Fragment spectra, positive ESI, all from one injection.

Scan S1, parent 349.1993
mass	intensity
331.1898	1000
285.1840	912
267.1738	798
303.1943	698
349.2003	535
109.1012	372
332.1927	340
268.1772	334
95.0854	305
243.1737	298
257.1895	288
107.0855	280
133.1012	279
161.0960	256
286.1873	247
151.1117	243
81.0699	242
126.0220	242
C20H29O5+; most likely C20H28O5 as [M+H]+. No structure assigned. RT 3.4 min.
Peaks: 81.0699 = C6H9+ | 95.0854 = C7H11+ | 107.0855 = C8H11+ | 109.1012 = C8H13+ | 133.1012 = C10H13+ | 151.1117 = C10H15O+ | 161.0960 = C11H13O+ | 243.1737 = C17H23O+ | 257.1895 = C18H25O+ loss of C2H4O4 | 267.1738 = C19H23O+ loss of CH6O4 | 285.1840 = C19H25O2+ loss of CH2O2 + H2O | 303.1943 = C19H27O3+ loss of CH2O2 | 331.1898 = C20H27O4+ loss of H2O | 349.2003 = C20H29O5+ (precursor)

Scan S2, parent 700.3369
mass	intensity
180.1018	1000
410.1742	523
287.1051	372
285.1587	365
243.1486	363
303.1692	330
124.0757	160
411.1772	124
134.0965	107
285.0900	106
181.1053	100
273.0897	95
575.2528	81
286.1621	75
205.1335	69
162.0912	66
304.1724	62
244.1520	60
C35H50N5O8S+; most likely C35H49N5O8S as [M+H]+. No structure assigned. Likely class: Tetrapyrroles and derivatives. RT 3.7 min.
Peaks: 124.0757 = C7H10NO+ | 134.0965 = C9H12N+ | 162.0912 = C10H12NO+ | 180.1018 = C10H14NO2+ | 205.1335 = C12H17N2O+ | 243.1486 = C15H19N2O+ | 410.1742 = C19H28N3O5S+ | 575.2528 = C28H39N4O7S+
Ranked candidates for C35H49N5O8S [M+H]+: CCC1=C(C)C(Cc2[nH]c(Cc3[nH]c(CC4NC(=O)C(C)=C4CC)c(C)c3CCC(=O)O)c(CCC(=O)NCCS(=O)(=O)O)c2C)NC1=O (in silico) (0.06) | CCC1=C(C)C(Cc2[nH]c(Cc3[nH]c(CC4NC(=O)C(C)=C4CC)c(C)c3CCC(=O)NCCS(=O)(=O)O)c(CCC(=O)O)c2C)NC1=O (in silico) (0.05) | other (0.89)

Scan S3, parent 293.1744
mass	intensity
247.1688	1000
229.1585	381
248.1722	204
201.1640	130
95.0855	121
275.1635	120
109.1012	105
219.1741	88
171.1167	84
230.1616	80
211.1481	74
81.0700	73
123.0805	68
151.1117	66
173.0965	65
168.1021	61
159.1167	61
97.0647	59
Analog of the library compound (CC(C(=O)O)=C1CCC2(C)CCC(O)C(C)C2C1=O); mass difference +26.0157, +C2H2. Likely C17H24O4, observed as [M+H]+. The scaffold is a hypothesis. RT 3.5 min.
Peaks: 81.0700 = C6H9+ | 95.0855 = C7H11+ | 97.0647 = C6H9O+ | 109.1012 = C8H13+ | 123.0805 = C8H11O+ | 151.1117 = C10H15O+ | 159.1167 = C12H15+ | 171.1167 = C13H15+ | 173.0965 = C12H13O+ | 201.1640 = C15H21+ loss of C2H4O4 | 211.1481 = C16H19+ loss of CH6O4 | 219.1741 = C15H23O+ loss of C2H2O3 | 229.1585 = C16H21O+ loss of CH2O2 + H2O | 247.1688 = C16H23O2+ loss of CH2O2 | 275.1635 = C17H23O3+ loss of H2O

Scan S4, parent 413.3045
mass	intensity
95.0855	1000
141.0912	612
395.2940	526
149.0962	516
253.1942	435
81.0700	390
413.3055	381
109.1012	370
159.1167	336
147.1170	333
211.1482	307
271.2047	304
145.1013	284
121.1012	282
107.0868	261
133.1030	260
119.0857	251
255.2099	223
Level 3: related to the [M+H-H2O]+ ion of 9-acetyl-17-hydroxy-10,14-dimethyl-20-oxahexacyclo[11.9.0.0<2,10>.0<4,9>.0<14, 19>.0<19,21>]docosane, CC(=O)C12CCCCC1CC1C3CC4OC45CC(O)CCC5(C)C3CCC12C, with +C2H4O (+44.0262 Da). Ion formula C27H41O3+. Treat the relationship as a lead only. RT 3.6 min.
Peaks: 81.0700 = C6H9+ | 95.0855 = C7H11+ | 109.1012 = C8H13+ | 119.0857 = C9H11+ | 121.1012 = C9H13+ | 145.1013 = C11H13+ | 147.1170 = C11H15+ | 149.0962 = C10H13O+ | 159.1167 = C12H15+ | 211.1482 = C16H19+ | 271.2047 = C19H27O+ | 395.2940 = C27H39O2+ loss of H2O | 413.3055 = C27H41O3+ (precursor)

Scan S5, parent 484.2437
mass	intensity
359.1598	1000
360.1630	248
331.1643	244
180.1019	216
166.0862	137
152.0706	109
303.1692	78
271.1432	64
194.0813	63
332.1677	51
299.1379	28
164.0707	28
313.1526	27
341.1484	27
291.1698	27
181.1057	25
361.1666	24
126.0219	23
C26H34N3O6+; most likely C26H33N3O6 as [M+H]+. No structure assigned. Likely class: Tetrapyrroles and derivatives. RT 3.7 min.
Peaks: 152.0706 = C8H10NO2+ | 166.0862 = C9H12NO2+ | 180.1019 = C10H14NO2+ | 194.0813 = C10H12NO3+ | 271.1432 = C16H19N2O2+ | 303.1692 = C17H23N2O3+ | 331.1643 = C18H23N2O4+ | 359.1598 = C19H23N2O5+

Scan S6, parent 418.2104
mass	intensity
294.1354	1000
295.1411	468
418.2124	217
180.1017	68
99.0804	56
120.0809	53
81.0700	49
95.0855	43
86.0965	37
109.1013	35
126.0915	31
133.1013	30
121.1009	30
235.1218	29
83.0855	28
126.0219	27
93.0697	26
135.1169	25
Unassigned. RT 3.4 min.

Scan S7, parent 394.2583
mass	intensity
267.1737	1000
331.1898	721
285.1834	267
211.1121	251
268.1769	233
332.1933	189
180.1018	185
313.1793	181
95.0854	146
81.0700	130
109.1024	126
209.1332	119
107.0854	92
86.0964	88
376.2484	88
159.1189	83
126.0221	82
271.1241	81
Ion formula C22H36NO5+; adduct and structure open. RT 3.5 min.
Peaks: 81.0700 = C6H9+ | 95.0854 = C7H11+ | 107.0854 = C8H11+ | 180.1018 = C10H14NO2+ | 209.1332 = C16H17+ | 211.1121 = C15H15O+ | 267.1737 = C19H23O+ | 285.1834 = C19H25O2+ | 313.1793 = C20H25O3+ loss of C2H11NO2 | 331.1898 = C20H27O4+ loss of C2H9NO | 376.2484 = C22H34NO4+ loss of H2O

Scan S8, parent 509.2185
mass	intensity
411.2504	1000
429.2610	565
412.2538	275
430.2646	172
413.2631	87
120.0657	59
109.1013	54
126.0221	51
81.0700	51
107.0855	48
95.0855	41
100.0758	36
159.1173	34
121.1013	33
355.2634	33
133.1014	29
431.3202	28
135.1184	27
C24H38NaO8S+; most likely C24H38O8S as [M+Na]+. No structure assigned. RT 3.7 min.
Peaks: 81.0700 = C6H9+ | 95.0855 = C7H11+ | 107.0855 = C8H11+ | 109.1013 = C8H13+ | 411.2504 = C24H36NaO4+ loss of H2O4S | 429.2610 = C24H38NaO5+ loss of SO3
Ranked candidates for C24H38O8S [M+Na]+: CC(CCC(=O)O)C1CCC2C3C(O)CC4CC(OS(=O)(=O)O)CCC4(C)C3CC(=O)C12C (in silico) (0.13) | CC(CCC(=O)O)C1CCC2C3C(OS(=O)(=O)O)CC4CC(=O)CCC4(C)C3CC(O)C12C (0.13) | CC(CCC(=O)O)C1CCC2C3C(=O)CC4CC(O)CCC4(C)C3CC(OS(=O)(=O)O)C12C (in silico) (0.03) | other (0.71)

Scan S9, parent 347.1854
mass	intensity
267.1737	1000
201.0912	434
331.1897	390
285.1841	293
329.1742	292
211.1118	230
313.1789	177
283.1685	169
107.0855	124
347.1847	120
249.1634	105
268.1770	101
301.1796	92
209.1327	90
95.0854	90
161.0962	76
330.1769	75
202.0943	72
Ion formula C20H27O5+; adduct and structure open. RT 3.5 min.
Peaks: 95.0854 = C7H11+ | 107.0855 = C8H11+ | 161.0962 = C11H13O+ | 201.0912 = C13H13O2+ | 209.1327 = C16H17+ | 211.1118 = C15H15O+ | 249.1634 = C19H21+ loss of CH6O5 | 267.1737 = C19H23O+ loss of CH4O4 | 283.1685 = C19H23O2+ loss of CH2O2 + H2O | 285.1841 = C19H25O2+ loss of CH2O3 | 301.1796 = C19H25O3+ loss of CH2O2 | 329.1742 = C20H25O4+ loss of H2O | 347.1847 = C20H27O5+ (precursor)

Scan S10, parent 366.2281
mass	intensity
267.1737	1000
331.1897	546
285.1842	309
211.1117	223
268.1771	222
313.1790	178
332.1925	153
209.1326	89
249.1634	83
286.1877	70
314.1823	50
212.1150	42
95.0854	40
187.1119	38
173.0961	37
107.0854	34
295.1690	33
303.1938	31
C20H32NO5+; most likely C20H28O5 as [M+NH4]+. No structure assigned. Likely class: Prenol lipids. RT 3.5 min.
Peaks: 249.1634 = C19H21+ | 267.1737 = C19H23O+ loss of CH9NO4 | 285.1842 = C19H25O2+ loss of CH7NO3 | 313.1790 = C20H25O3+ loss of 2 H2O + NH3 | 331.1897 = C20H27O4+ loss of H2O + NH3

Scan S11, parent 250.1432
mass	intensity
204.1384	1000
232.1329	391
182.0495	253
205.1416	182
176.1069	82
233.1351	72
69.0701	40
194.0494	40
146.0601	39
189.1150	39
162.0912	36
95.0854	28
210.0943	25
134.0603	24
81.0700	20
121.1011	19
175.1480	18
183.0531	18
Ion formula C14H20NO3+; adduct and structure open. RT 3.7 min.
Peaks: 69.0701 = C5H9+ | 176.1069 = C11H14NO+ loss of C3H6O2 | 204.1384 = C13H18NO+ loss of CH2O2 | 232.1329 = C14H18NO2+ loss of H2O

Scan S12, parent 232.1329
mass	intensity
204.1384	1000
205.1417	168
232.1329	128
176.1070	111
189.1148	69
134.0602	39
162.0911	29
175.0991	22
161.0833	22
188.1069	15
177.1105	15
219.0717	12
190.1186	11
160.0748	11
Ion formula C14H18NO2+; adduct and structure open. RT 3.7 min.
Peaks: 176.1070 = C11H14NO+ loss of C3H4O | 204.1384 = C13H18NO+ loss of CO | 232.1329 = C14H18NO2+ (precursor)

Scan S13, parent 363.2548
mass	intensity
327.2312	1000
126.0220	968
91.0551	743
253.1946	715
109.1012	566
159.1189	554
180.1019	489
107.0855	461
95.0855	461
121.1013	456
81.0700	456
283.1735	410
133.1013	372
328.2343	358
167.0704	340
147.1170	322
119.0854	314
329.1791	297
Ion formula C22H35O4+; adduct and structure open. RT 3.5 min.
Peaks: 81.0700 = C6H9+ | 91.0551 = C7H7+ | 95.0855 = C7H11+ | 107.0855 = C8H11+ | 109.1012 = C8H13+ | 119.0854 = C9H11+ | 121.1013 = C9H13+ | 133.1013 = C10H13+ | 147.1170 = C11H15+ | 167.0704 = C9H11O3+ | 253.1946 = C19H25+ | 327.2312 = C22H31O2+ loss of 2 H2O

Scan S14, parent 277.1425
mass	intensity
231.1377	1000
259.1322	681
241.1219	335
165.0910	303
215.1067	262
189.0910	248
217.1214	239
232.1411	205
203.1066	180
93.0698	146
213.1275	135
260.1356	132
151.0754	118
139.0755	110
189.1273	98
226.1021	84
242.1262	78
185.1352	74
Ion formula C16H21O4+; adduct and structure open. RT 3.6 min.
Peaks: 93.0698 = C7H9+ | 139.0755 = C8H11O2+ | 151.0754 = C9H11O2+ | 165.0910 = C10H13O2+ | 189.0910 = C12H13O2+ loss of C4H8O2 | 189.1273 = C13H17O+ loss of C3H4O3 | 203.1066 = C13H15O2+ loss of C3H6O2 | 213.1275 = C15H17O+ loss of CH2O2 + H2O | 215.1067 = C14H15O2+ loss of C2H6O2 | 217.1214 = C14H17O2+ loss of C2H4O2 | 231.1377 = C15H19O2+ loss of CH2O2 | 241.1219 = C16H17O2+ loss of 2 H2O | 259.1322 = C16H19O3+ loss of H2O
Ranked candidates: CC1=C(C)C(=O)C(CCC2(C)CCC(=O)O2)=C(C)C1=O as [M+H]+ (0.17) | Tocopheronic acid, CC1=C(C)C(=O)C(CCC(C)(O)CCC(=O)O)=C(C)C1=O as [M+H-H2O]+ (0.11) | CC(=CCC1=C(C)C(=O)C(C)=C(C)C1=O)CCC(=O)O as [M+H]+ (0.09) | other (0.63)

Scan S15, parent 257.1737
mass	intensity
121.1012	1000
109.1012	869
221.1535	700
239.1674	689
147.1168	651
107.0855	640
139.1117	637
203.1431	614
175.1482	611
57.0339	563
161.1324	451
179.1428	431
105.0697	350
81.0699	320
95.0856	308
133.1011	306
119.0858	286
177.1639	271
C14H25O4+; most likely C14H24O4 as [M+H]+. No structure assigned. RT 3.5 min.
Peaks: 57.0339 = C3H5O+ | 81.0699 = C6H9+ | 95.0856 = C7H11+ | 105.0697 = C8H9+ | 107.0855 = C8H11+ | 109.1012 = C8H13+ | 119.0858 = C9H11+ | 121.1012 = C9H13+ | 133.1011 = C10H13+ | 139.1117 = C9H15O+ | 147.1168 = C11H15+ | 161.1324 = C12H17+ loss of C2H8O4 | 175.1482 = C13H19+ loss of CH6O4 | 177.1639 = C13H21+ loss of CH4O4 | 179.1428 = C12H19O+ loss of C2H6O3 | 203.1431 = C14H19O+ loss of 3 H2O | 221.1535 = C14H21O2+ loss of 2 H2O

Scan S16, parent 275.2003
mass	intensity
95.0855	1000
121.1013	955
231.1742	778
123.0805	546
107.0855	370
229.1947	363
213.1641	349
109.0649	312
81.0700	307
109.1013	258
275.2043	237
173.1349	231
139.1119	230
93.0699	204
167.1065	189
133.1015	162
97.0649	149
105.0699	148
Ion formula C18H27O2+; adduct and structure open. RT 3.3 min.
Peaks: 81.0700 = C6H9+ | 93.0699 = C7H9+ | 95.0855 = C7H11+ | 97.0649 = C6H9O+ | 105.0699 = C8H9+ | 107.0855 = C8H11+ | 109.0649 = C7H9O+ | 109.1013 = C8H13+ | 121.1013 = C9H13+ | 123.0805 = C8H11O+ | 133.1015 = C10H13+ | 139.1119 = C9H15O+ | 167.1065 = C10H15O2+ | 213.1641 = C16H21+ loss of C2H6O2 | 229.1947 = C17H25+ loss of CH2O2 | 231.1742 = C16H23O+ loss of C2H4O

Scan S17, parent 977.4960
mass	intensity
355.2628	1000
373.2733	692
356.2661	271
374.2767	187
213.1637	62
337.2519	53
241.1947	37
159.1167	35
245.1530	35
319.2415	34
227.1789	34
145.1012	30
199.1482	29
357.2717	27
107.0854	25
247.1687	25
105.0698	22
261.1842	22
Ion formula C48H81O16S2+; adduct and structure open. RT 3.7 min.
Peaks: 213.1637 = C16H21+ | 337.2519 = C24H33O+ | 355.2628 = C24H35O2+ | 373.2733 = C24H37O3+
Ranked candidates for C24H40O8S [2M+H]+: Cholic acid 3-sulfate, CC(CCC(=O)O)C1CCC2C3C(O)CC4CC(OS(=O)(=O)O)CCC4(C)C3CC(O)C12C (0.13) | other (0.87)

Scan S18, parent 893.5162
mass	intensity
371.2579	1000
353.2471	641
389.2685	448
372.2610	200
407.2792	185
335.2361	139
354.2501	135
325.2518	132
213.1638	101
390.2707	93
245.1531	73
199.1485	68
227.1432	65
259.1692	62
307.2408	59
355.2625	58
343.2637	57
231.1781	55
No annotation. RT 3.7 min.

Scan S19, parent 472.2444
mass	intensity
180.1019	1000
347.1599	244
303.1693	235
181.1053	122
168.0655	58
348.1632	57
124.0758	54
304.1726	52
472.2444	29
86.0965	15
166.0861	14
Unassigned. RT 3.3 min.

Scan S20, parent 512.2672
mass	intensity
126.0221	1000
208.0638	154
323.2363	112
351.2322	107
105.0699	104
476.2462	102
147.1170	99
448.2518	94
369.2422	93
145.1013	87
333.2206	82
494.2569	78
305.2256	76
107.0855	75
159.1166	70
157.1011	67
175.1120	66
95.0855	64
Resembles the [M+H-H2O]+ spectrum of taurohyocholic acid (CC(CCC(=O)NCCS(=O)(=O)O)C1CCC2C3C(O)C(O)C4CC(O)CCC4(C)C3CCC12C, m/z 498.2884); the precursor differs by +O -H2. That gives C26H42NO7S+. Treat the relationship as a lead only. RT 3.4 min.
Peaks: 95.0855 = C7H11+ | 105.0699 = C8H9+ | 126.0221 = C2H8NO3S+ | 145.1013 = C11H13+ | 147.1170 = C11H15+ | 159.1166 = C12H15+ | 175.1120 = C12H15O+ | 208.0638 = C7H14NO4S+ | 333.2206 = C24H29O+ | 351.2322 = C24H31O2+ | 369.2422 = C24H33O3+ | 476.2462 = C26H38NO5S+ loss of 2 H2O | 494.2569 = C26H40NO6S+ loss of H2O

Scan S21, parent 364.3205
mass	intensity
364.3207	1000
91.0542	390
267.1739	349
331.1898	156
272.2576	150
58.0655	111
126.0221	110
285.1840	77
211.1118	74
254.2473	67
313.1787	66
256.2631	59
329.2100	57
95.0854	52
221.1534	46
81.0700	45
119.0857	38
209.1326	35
Ion formula C23H42NO2+; adduct and structure open. RT 3.4 min.
Peaks: 58.0655 = C3H8N+ | 81.0700 = C6H9+ | 91.0542 = C7H7+ | 95.0854 = C7H11+ | 119.0857 = C9H11+ | 221.1534 = C14H21O2+ | 254.2473 = C16H32NO+ | 256.2631 = C16H34NO+ | 272.2576 = C16H34NO2+ loss of C7H8 | 364.3207 = C23H42NO2+ (precursor)
Ranked candidates for C23H42NO2 [M]+: benzoxonium chloride, CCCCCCCCCCCC[N+](CCO)(CCO)Cc1ccccc1 (0.06) | C[N+](C)(CCCCCCCCCCCCC(O)CO)Cc1ccccc1 (in silico) (0.06) | other (0.88)

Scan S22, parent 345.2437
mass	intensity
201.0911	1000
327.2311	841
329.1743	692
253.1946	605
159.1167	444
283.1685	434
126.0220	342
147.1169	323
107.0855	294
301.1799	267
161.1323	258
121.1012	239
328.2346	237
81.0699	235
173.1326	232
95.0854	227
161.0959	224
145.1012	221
Ion formula C22H33O3+; adduct and structure open. RT 3.5 min.
Peaks: 81.0699 = C6H9+ | 95.0854 = C7H11+ | 107.0855 = C8H11+ | 121.1012 = C9H13+ | 145.1012 = C11H13+ | 147.1169 = C11H15+ | 159.1167 = C12H15+ | 161.0959 = C11H13O+ | 161.1323 = C12H17+ | 173.1326 = C13H17+ | 201.0911 = C13H13O2+ | 253.1946 = C19H25+ loss of C3H8O3 | 283.1685 = C19H23O2+ loss of C3H10O | 301.1799 = C19H25O3+ loss of C3H8 | 327.2311 = C22H31O2+ loss of H2O

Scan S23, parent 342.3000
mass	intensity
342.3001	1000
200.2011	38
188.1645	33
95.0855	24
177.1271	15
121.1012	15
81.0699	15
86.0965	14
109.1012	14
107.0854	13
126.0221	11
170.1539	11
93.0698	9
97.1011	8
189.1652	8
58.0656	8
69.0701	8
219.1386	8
Ion formula C20H40NO3+; adduct and structure open. Likely class: Fatty Acyls. RT 3.3 min.
Peaks: 58.0656 = C3H8N+ | 69.0701 = C5H9+ | 81.0699 = C6H9+ | 86.0965 = C5H12N+ | 93.0698 = C7H9+ | 95.0855 = C7H11+ | 97.1011 = C7H13+ | 107.0854 = C8H11+ | 109.1012 = C8H13+ | 121.1012 = C9H13+ | 170.1539 = C10H20NO+ | 177.1271 = C12H17O+ | 188.1645 = C10H22NO2+ | 200.2011 = C12H26NO+ | 342.3001 = C20H40NO3+ (precursor)

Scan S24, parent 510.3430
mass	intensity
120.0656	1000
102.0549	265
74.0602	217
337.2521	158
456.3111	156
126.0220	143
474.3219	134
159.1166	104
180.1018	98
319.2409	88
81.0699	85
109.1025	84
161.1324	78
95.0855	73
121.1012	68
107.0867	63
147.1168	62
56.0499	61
C28H48NO7+; most likely C28H47NO7 as [M+H]+. No structure assigned. RT 3.5 min.
Peaks: 56.0499 = C3H6N+ | 74.0602 = C3H8NO+ | 81.0699 = C6H9+ | 95.0855 = C7H11+ | 102.0549 = C4H8NO2+ | 120.0656 = C4H10NO3+ | 121.1012 = C9H13+ | 147.1168 = C11H15+ | 159.1166 = C12H15+ | 161.1324 = C12H17+ | 180.1018 = C10H14NO2+ | 456.3111 = C28H42NO4+ loss of 3 H2O | 474.3219 = C28H44NO5+ loss of 2 H2O
Ranked candidates for C28H47NO7 [M+H]+: Thr-bMCA, CC(O)C(NC(=O)CCC(C)C1CCC2C3C(O)C(O)C4CC(O)CCC4(C)C3CCC12C)C(=O)O (in silico) (0.08) | Thr-CA, CC(O)C(NC(=O)CCC(C)C1CCC2C3C(O)CC4CC(O)CCC4(C)C3CC(O)C12C)C(=O)O (0.05) | other (0.87)

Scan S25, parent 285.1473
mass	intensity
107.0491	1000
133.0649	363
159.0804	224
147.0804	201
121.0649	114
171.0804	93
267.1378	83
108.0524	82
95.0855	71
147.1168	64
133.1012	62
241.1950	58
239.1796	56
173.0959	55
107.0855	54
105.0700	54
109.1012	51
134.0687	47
Ion formula C18H21O3+; adduct and structure open. RT 3.3 min.
Peaks: 95.0855 = C7H11+ | 105.0700 = C8H9+ | 107.0491 = C7H7O+ | 107.0855 = C8H11+ | 109.1012 = C8H13+ | 121.0649 = C8H9O+ | 133.0649 = C9H9O+ | 133.1012 = C10H13+ | 147.0804 = C10H11O+ | 147.1168 = C11H15+ | 159.0804 = C11H11O+ | 171.0804 = C12H11O+ | 173.0959 = C12H13O+ | 267.1378 = C18H19O2+ loss of H2O

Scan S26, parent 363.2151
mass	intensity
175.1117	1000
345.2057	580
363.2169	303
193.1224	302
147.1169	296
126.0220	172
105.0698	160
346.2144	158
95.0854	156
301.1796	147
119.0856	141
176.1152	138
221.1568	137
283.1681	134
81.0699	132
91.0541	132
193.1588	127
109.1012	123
Ion formula C21H31O5+; adduct and structure open. RT 3.2 min.
Peaks: 81.0699 = C6H9+ | 91.0541 = C7H7+ | 95.0854 = C7H11+ | 105.0698 = C8H9+ | 109.1012 = C8H13+ | 119.0856 = C9H11+ | 147.1169 = C11H15+ | 175.1117 = C12H15O+ | 193.1224 = C12H17O2+ | 193.1588 = C13H21O+ | 283.1681 = C19H23O2+ loss of C2H8O3 | 301.1796 = C19H25O3+ loss of C2H6O2 | 345.2057 = C21H29O4+ loss of H2O | 346.2144 = C21H30O4+• | 363.2169 = C21H31O5+ (precursor)

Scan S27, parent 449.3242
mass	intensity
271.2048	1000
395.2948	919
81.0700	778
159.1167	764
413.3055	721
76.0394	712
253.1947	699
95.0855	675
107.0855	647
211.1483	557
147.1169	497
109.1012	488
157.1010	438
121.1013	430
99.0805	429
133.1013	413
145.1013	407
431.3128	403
Ion formula C27H45O5+; adduct and structure open. RT 3.6 min.
Peaks: 81.0700 = C6H9+ | 95.0855 = C7H11+ | 99.0805 = C6H11O+ | 107.0855 = C8H11+ | 109.1012 = C8H13+ | 121.1013 = C9H13+ | 133.1013 = C10H13+ | 145.1013 = C11H13+ | 147.1169 = C11H15+ | 157.1010 = C12H13+ | 159.1167 = C12H15+ | 211.1483 = C16H19+ | 271.2048 = C19H27O+ | 395.2948 = C27H39O2+ loss of 3 H2O | 413.3055 = C27H41O3+ loss of 2 H2O

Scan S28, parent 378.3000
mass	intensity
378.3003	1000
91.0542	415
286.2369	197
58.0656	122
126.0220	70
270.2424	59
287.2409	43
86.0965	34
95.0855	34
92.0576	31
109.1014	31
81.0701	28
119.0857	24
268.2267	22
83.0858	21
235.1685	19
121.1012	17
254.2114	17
Ion formula C23H40NO3+; adduct and structure open. RT 3.4 min.
Peaks: 58.0656 = C3H8N+ | 81.0701 = C6H9+ | 83.0858 = C6H11+ | 86.0965 = C5H12N+ | 91.0542 = C7H7+ | 95.0855 = C7H11+ | 109.1014 = C8H13+ | 119.0857 = C9H11+ | 121.1012 = C9H13+ | 235.1685 = C15H23O2+ | 254.2114 = C15H28NO2+ | 268.2267 = C16H30NO2+ | 270.2424 = C16H32NO2+ | 286.2369 = C16H32NO3+ loss of C7H8 | 378.3003 = C23H40NO3+ (precursor)

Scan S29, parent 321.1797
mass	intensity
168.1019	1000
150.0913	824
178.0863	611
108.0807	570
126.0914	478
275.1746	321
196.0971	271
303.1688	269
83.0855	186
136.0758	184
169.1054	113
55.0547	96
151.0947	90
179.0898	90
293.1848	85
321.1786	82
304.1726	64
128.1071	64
C17H25N2O4+; most likely C17H24N2O4 as [M+H]+. No structure assigned. RT 3.2 min.
Peaks: 55.0547 = C4H7+ | 83.0855 = C6H11+ | 108.0807 = C7H10N+ | 126.0914 = C7H12NO+ | 128.1071 = C7H14NO+ | 136.0758 = C8H10NO+ | 150.0913 = C9H12NO+ | 168.1019 = C9H14NO2+ | 178.0863 = C10H12NO2+ | 196.0971 = C10H14NO3+ | 275.1746 = C16H23N2O2+ loss of CH2O2 | 293.1848 = C16H25N2O3+ loss of CO | 303.1688 = C17H23N2O3+ loss of H2O | 321.1786 = C17H25N2O4+ (precursor)

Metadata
Organism: Mus musculus
Instrument: Q-Exactive
Preparation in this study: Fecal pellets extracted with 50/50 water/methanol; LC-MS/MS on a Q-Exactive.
This injection: extract: 50/50 water/methanol; latitude and longitude as deposited: 32.84 N, 117.26 W; material: feces; medium: high-fat diet; dose: 8 weeks; time: collection 5; cage: 3; treatment: room air control; genotype: LDLR knockout; setting: On counter
Project: Mouse Fecal Metabolites
Keywords: Mouse, Fecal, Feces
